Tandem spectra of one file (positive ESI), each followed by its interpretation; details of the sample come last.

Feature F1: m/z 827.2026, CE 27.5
strong (>30%): 147.044 [C9H7O2+] 301.071 [C16H13O6+]
medium (5-30%): 97.029 [C5H5O2+] 119.049 [C8H7O+] 549.124 [C25H25O14+]
Result: Composition C39H39O20+; not identified further.

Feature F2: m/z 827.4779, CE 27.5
strong (>30%): 71.050 [C4H7O+] 85.029 [C4H5O2+] 97.029 [C5H5O2+] 107.086 [C8H11+] 115.039 [C5H7O3+] 125.096 [C8H13O+] 143.107 [C8H15O2+] 157.050 [C7H9O4+] 175.060 [C7H11O5+]
medium (5-30%): 69.034 [C4H5O+] 97.102 [C7H13+] 127.039 [C6H7O3+] 437.341 [C30H45O2+] 455.350
Result: Likely formula C43H70O15 ([M+H]+, ion C43H71O15+).
Chance of each structure for C43H70O15 [M+H]+: CC(=O)OC1C(OC2(O)C(O)C(CO)OC(OC3CC4C5(C)CC(O)C(C6(C)CCC(C(C)(C)O)O6)C5(C)CCC45CC54CCCC(C)(C)C34)C2O)OCC(O)C1O 0.06; Astragaloside II, CC(=O)OC1C(OC2CCC34CC35CCC3(C)C(C6(C)CCC(C(C)(C)O)O6)C(O)CC3(C)C5CC(OC3OC(CO)C(O)C(O)C3O)C4C2(C)C)OCC(O)C1O 0.05; other 0.89

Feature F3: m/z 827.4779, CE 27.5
strong (>30%): 71.050 [C4H7O+] 85.029 [C4H5O2+] 97.029 [C5H5O2+] 107.086 [C8H11+] 115.039 [C5H7O3+] 125.096 [C8H13O+] 143.107 [C8H15O2+] 157.050 [C7H9O4+] 175.060 [C7H11O5+]
medium (5-30%): 69.034 [C4H5O+] 97.102 [C7H13+] 127.039 [C6H7O3+] 437.341 [C30H45O2+] 455.350
Result: Likely formula C43H70O15 ([M+H]+, ion C43H71O15+).
Chance of each structure for C43H70O15 [M+H]+: CC(=O)OC1C(OC2(O)C(O)C(CO)OC(OC3CC4C5(C)CC(O)C(C6(C)CCC(C(C)(C)O)O6)C5(C)CCC45CC54CCCC(C)(C)C34)C2O)OCC(O)C1O 0.06; Astragaloside II, CC(=O)OC1C(OC2CCC34CC35CCC3(C)C(C6(C)CCC(C(C)(C)O)O6)C(O)CC3(C)C5CC(OC3OC(CO)C(O)C(O)C3O)C4C2(C)C)OCC(O)C1O 0.05; other 0.89

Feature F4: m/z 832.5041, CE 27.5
strong (>30%): 85.029 [C4H5O2+] 95.086 [C7H11+] 109.102 [C8H13+] 419.331 [C30H43O+] 437.342 [C30H45O2+] 455.351 [C30H47O3+]
medium (5-30%): 67.055 [C5H7+] 81.071 [C6H9+] 93.070 [C7H9+] 107.086 [C8H11+] 119.086 [C9H11+] 121.101 [C9H13+] 133.101 [C10H13+] 147.117 [C11H15+]
Result: Likely formula C42H70O15 ([M+NH4]+, ion C42H74NO15+).

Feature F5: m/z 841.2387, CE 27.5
strong (>30%): 301.071 [C16H13O6+]
medium (5-30%): 71.050 [C4H7O+] 85.029 [C4H5O2+] 549.124 [C25H25O14+]
weak (<5%): 127.039
Result: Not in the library, but it fragments like Catharticin (COc1cc(O)c2c(=O)c(OC3OC(COC4OC(C)C(O)C(OC5OC(C)C(O)C(O)C5O)C4O)C(O)C(O)C3O)c(-c3ccc(O)cc3)oc2c1) offset by +86.0004 = +C3H2O3. Formula C37H44O22, [M+H]+. The scaffold is a hypothesis.

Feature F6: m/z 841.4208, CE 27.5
strong (>30%): 95.086 [C7H11+] 109.102 [C8H13+] 141.018 [C6H5O4+] 149.133 [C11H17+] 449.306 [C30H41O3+] 455.315 [C29H43O4+] 467.316 [C30H43O4+] 485.326 [C30H45O5+]
medium (5-30%): 85.029 [C4H5O2+] 121.101 [C9H13+] 133.101 [C10H13+] 159.117 [C12H15+] 173.133 [C13H17+] 189.164 [C14H21+]
Result: Likely formula C42H64O17 ([M+H]+, ion C42H65O17+).

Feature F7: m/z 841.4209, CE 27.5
strong (>30%): 109.102 [C8H13+] 141.018 [C6H5O4+] 449.305 [C30H41O3+] 467.316 [C30H43O4+]
medium (5-30%): 81.071 [C6H9+] 85.029 [C4H5O2+] 95.086 [C7H11+] 107.086 [C8H11+] 121.102 [C9H13+] 135.117 [C10H15+] 157.101 [C12H13+] 159.117 [C12H15+] 173.133 [C13H17+] 625.338
Result: Likely formula C42H64O17 ([M+H]+, ion C42H65O17+).

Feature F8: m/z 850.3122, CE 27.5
strong (>30%): 111.044 [C6H7O2+] 153.055 [C8H9O3+] 325.107 [C19H17O5+] 339.123 [C20H19O5+] 357.133 [C20H21O6+] 387.143 [C21H23O7+]
medium (5-30%): 85.029 [C4H5O2+] 125.060 [C7H9O2+] 167.070 [C9H11O3+] 191.070 [C11H11O3+] 247.097 [C14H15O4+] 307.096 [C19H15O4+] 341.138 [C20H21O5+] 369.135 [C21H21O6+]
Result: Likely formula C40H48O19 ([M+NH4]+, ion C40H52NO19+).

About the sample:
Organism listed for the study: Astragalus membranaceus
Instrument: Q Exactive
Project: Reference metabolome of Astragalus membranaceus, several tissues, redundant spectra removed
